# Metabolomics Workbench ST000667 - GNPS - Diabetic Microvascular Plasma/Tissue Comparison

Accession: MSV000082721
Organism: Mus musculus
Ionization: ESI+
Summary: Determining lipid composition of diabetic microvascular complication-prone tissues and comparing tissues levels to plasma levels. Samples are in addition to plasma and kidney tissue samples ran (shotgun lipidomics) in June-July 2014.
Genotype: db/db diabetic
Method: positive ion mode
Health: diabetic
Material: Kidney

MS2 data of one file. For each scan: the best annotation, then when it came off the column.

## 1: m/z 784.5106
599.501	100	C39H67O4+ (loss of C3H8NO6P)
784.509	37	C42H75NO10P+ precursor
313.274	13	C19H37O3+
Result: [M+H]+ of PS 36:4, C42H74NO10P (rule-based lipid annotation). Retention time: 5.5 min.

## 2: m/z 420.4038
403.378	100	C24H51O4+ (loss of NH3)
420.406	27	C24H54NO4+ precursor
151.097	18	C6H15O4+
89.061	10
149.024	7
133.085	5
71.088	4
150.024	3
85.103	3
127.147	3
275.164	3
57.073	3
Result: C24H54NO4+; most likely C24H50O4 as [M+NH4]+. No structure assigned. Estimated probability 0.93. Retention time: 4.8 min.
Structure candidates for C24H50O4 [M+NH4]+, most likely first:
  2-[2-(2-octadecoxyethoxy)ethoxy]ethanol, CCCCCCCCCCCCCCCCCCOCCOCCOCCO: 30%
  CC(CCOCCOCCOCCOCCC(C)CC(C)(C)C)CC(C)(C)C: 3%
  something else: 67%

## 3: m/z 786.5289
786.539	100
597.487	16
184.074	16	C5H15NO4P+
645.478	12	C39H65O7+ (loss of C3H12NO3P)
728.510	5
768.541	3
613.039	2
600.509	1	C35H71NO4P+ (loss of C7H6O6)
612.026	1
601.506	1	C35H69O7+ (loss of C7H8NO3P)
644.466	1	C35H67NO7P+ (loss of C7H10O3)
627.538	1	C41H71O4+ (loss of CH6NO6P)
728.538	1
769.517	1
313.270	1
675.048	1
645.548	1
644.494	1
769.489	1
768.576	1
743.445	1
Result: Ion formula C42H77NO10P+; adduct and structure open. Estimated probability 0.92. Retention time: 5.2 min.

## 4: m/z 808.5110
623.503	100
184.074	58
808.505	50	C44H75NO10P+ precursor
790.537	10
339.289	8	C21H39O3+
649.515	6
667.529	4
790.573	3
805.979	2
Result: Level 3: PS 38:6 | C44H74NO10P | [M+H]+. Only the total of carbons and double bonds is known. Retention time: 5.2 min.

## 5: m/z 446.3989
428.388	100	C29H50NO+ (loss of H2O)
446.404	47	C29H52NO2+ precursor
151.073	5
325.675	4
139.075	4
175.100	3
Result: Ion formula C29H52NO2+; adduct and structure open. Estimated probability 0.90. Retention time: 5.1 min.

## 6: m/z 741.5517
741.549	100	C39H79N2NaO7P+ precursor
682.476	24	C36H70NNaO7P+ (loss of C3H9N)
558.481	12
600.495	5
184.073	3
598.495	2
723.520	2
599.489	1
572.472	1
281.049	1
724.490	1
503.115	1
289.251	1
720.566	1
355.070	1
Result: C39H79N2NaO7P+; most likely C39H79N2O7P as [M+Na]+. No structure assigned. Estimated probability 0.93. Retention time: 5.6 min.

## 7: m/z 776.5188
776.514	100	C44H75NO8P+ precursor
184.074	24	C5H15NO4P+
714.482	7	C42H69NO6P+ (loss of C2H6O2)
476.265	3
732.496	3	C42H71NO7P+ (loss of C2H4O)
697.526	3
661.624	3
253.095	2
630.425	2
103.070	1
371.105	1
166.058	1
503.306	1
419.186	1
Result: Lipid: PC 36:7 (C44H74NO8P, [M+H]+). Only the total of carbons and double bonds is known. Retention time: 5.1 min.

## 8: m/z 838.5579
339.288	100	C21H39O3+
385.273	54
780.541	47
821.530	28	C46H78O10P+ (loss of NH3)
184.073	18	C5H15NO4P+
803.521	9	C46H76O9P+ (loss of H2O + NH3)
649.517	6
779.540	5
337.273	4	C21H37O3+
387.292	4
785.505	3
723.524	2
804.542	2
820.549	2
Result: Ion formula probably C46H81NO10P+. Retention time: 5.3 min.

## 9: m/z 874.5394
874.536	100	C43H82NNaO13P+ precursor
691.467	18
815.480	11
262.253	9
518.493	7
815.452	7
500.488	7
669.481	6
842.586	6
816.534	5
680.558	5
689.628	5
184.072	3
680.530	3	C36H74NO10+ (loss of C7H8NaO3P)
518.473	3
842.605	2
816.584	2
280.266	2
857.537	1
815.426	1
262.278	1
488.482	1
802.577	1
Result: Ion formula C43H82NNaO13P+; adduct and structure open. Another ion of the same compound would help confirm this. Estimated probability 0.93. Retention time: 5.3 min.

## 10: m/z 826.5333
826.534	100	C46H78NNaO8P+ precursor
643.467	16
767.459	15	C43H69NaO8P+ (loss of C3H9N)
184.075	1	C12H10NO+
621.490	1
808.581	1
768.545	1
804.555	1
146.982	1
Result: C46H78NNaO8P+; most likely C46H78NO8P as [M+Na]+. No structure assigned. Estimated probability 0.99. Retention time: 5.5 min.

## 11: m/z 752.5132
752.519	100	C40H76NNaO8P+ precursor
693.447	11	C37H67NaO8P+ (loss of C3H9N)
569.453	10
184.074	3
547.475	3	C35H63O4+
694.520	2
146.982	1	C2H5NaO4P+
691.222	1
750.125	1
611.474	1
Result: C40H76NNaO8P+; most likely C40H76NO8P as [M+Na]+. No structure assigned. Class: Glycerophospholipids. Estimated probability 0.96. Retention time: 5.6 min.

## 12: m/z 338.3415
338.342	100	C22H44NO+ precursor
321.316	38	C22H41O+ (loss of NH3)
303.305	24	C22H39+ (loss of H2O + NH3)
69.072	8
83.087	8
135.117	8	C10H15+
97.102	7	C7H13+
149.133	6	C11H17+ (loss of C11H27NO)
57.073	6
121.102	6	C9H13+
95.087	5	C7H11+
55.058	5
81.072	5
111.118	4	C8H15+
163.149	4	C12H19+ (loss of C10H25NO)
109.102	4	C8H13+
71.088	4
114.092	3	C6H12NO+
128.108	3	C7H14NO+
282.281	3	C18H36NO+ (loss of C4H8)
100.077	3	C5H10NO+
123.118	3	C9H15+
139.113	3	C9H15O+ (loss of C13H29N)
125.097	3	C8H13O+
93.071	3	C7H9+
268.264	3	C17H34NO+ (loss of C5H10)
240.233	3	C15H30NO+ (loss of C7H14)
107.086	3	C8H11+
Result: Ion formula C22H44NO+; adduct and structure open. Class: Fatty Acyls. Estimated probability 1.00. Retention time: 4.6 min.

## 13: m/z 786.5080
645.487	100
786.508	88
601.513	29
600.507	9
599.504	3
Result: Level 3: PE 40:9 | C45H72NO8P | [M+H]+. Retention time: 5.6 min.

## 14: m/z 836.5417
337.274	100	C21H37O3+
836.542	99	C46H79NO10P+ precursor
385.274	61
819.515	32	C46H76O10P+ (loss of NH3)
801.507	13	C46H74O9P+ (loss of H2O + NH3)
184.074	7	C5H15NO4P+
651.527	3
647.498	3
Result: C46H79NO10P+; most likely C46H75O10P as [M+NH4]+. No structure assigned. Estimated probability 0.98. Retention time: 4.8 min.

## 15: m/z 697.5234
697.524	100	C37H75N2NaO6P+ precursor
638.451	37	C34H66NNaO6P+ (loss of C3H9N)
514.459	23	C32H61NNaO2+ (loss of C5H14NO4P)
474.466	1
Result: Lipid SM 32:1;O2 (C37H75N2O6P, [M+Na]+); chains and positions are not fixed. Estimated probability 0.96. Retention time: 5.1 min.

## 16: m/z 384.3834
367.358	100	C24H47O2+ (loss of NH3)
384.388	21	C24H50NO2+ precursor
349.349	12	C24H45O+ (loss of H2O + NH3)
241.219	10
227.202	8	C14H27O2+ (loss of C10H23N)
181.159	8	C12H21O+
269.251	8
255.232	7	C16H31O2+ (loss of C8H19N)
213.186	7	C13H25O2+ (loss of C11H25N)
297.281	7	C19H37O2+ (loss of C5H13N)
199.169	7	C12H23O2+ (loss of C12H27N)
185.153	6	C11H21O2+ (loss of C13H29N)
311.296	6	C20H39O2+ (loss of C4H11N)
283.262	6	C18H35O2+ (loss of C6H15N)
191.180	6	C14H23+ (loss of C10H27NO2)
57.073	6
85.103	6
331.336	5	C24H43+ (loss of 2 H2O + NH3)
71.088	5
171.141	5
209.190	5	C14H25O+ (loss of C10H25NO)
167.143	5	C11H19O+
163.151	5
125.096	4	C8H13O+
111.082	4	C7H11O+
177.164	4	C13H21+
223.208	4
251.240	4
Result: Ion formula C24H50NO2+; adduct and structure open. Class: Fatty Acyls. Estimated probability 0.99. Retention time: 5.0 min.

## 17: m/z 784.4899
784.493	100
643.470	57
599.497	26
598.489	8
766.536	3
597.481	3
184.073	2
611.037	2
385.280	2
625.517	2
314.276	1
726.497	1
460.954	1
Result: Fragments are those of a phosphatidylethanolamine. Mass fits PE 40:10, C45H70NO8P, as [M+H]+. Only the total of carbons and double bonds is known. Retention time: 5.2 min.

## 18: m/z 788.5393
337.275	100	C21H37O3+
771.518	34	C42H76O10P+ (loss of NH3)
647.500	23	C36H72O7P+ (loss of C6H7NO3)
753.506	10	C42H74O9P+ (loss of H2O + NH3)
770.491	9
599.527	7	C36H71O6+ (loss of C6H8NO4P)
735.492	7	C42H72O8P+ (loss of 2 H2O + NH3)
726.491	7
184.072	6	C5H15NO4P+
753.518	5
771.577	5
339.288	5	C21H39O3+
335.265	4
603.539	4	C39H71O4+ (loss of C3H8NO6P)
339.302	2
Result: C42H79NO10P+; most likely C42H75O10P as [M+NH4]+. No structure assigned. Estimated probability 0.94. Retention time: 5.0 min.

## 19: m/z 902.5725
625.519	100
902.560	51
885.550	17	C47H82O13P+ (loss of NH3)
339.291	5	C21H39O3+
719.488	4
843.488	3
Result: PI 38:5, C47H81O13P, [M+NH4]+; phosphatidylinositol by its class-specific fragments. Only the total of carbons and double bonds is known. Retention time: 5.5 min.

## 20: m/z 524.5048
507.477	100	C33H63O3+ (loss of NH3)
489.466	44	C33H61O2+ (loss of H2O + NH3)
471.446	7
123.119	4
151.150	4
83.085	3
69.072	3
451.216	3
97.100	2
471.466	2
201.151	2
109.102	2
193.191	2
Result: Ion formula C33H66NO3+; adduct and structure open. Estimated probability 0.99. Retention time: 5.0 min.
Structure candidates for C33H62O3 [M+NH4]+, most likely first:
  CCCCCCCCCCC=CCCCCCCCCCCCCCCCCC1C(=O)OC(C)C1O (in silico): 8%
  tritriacontane-14,17,20-trione, CCCCCCCCCCCCCC(=O)CCC(=O)CCC(=O)CCCCCCCCCCCCC: 4%
  CCCCCCCCCCCCCCCC(=O)CC(=O)CCCCCCCCC(=O)CCCCCC (in silico): 4%
  something else: 84%
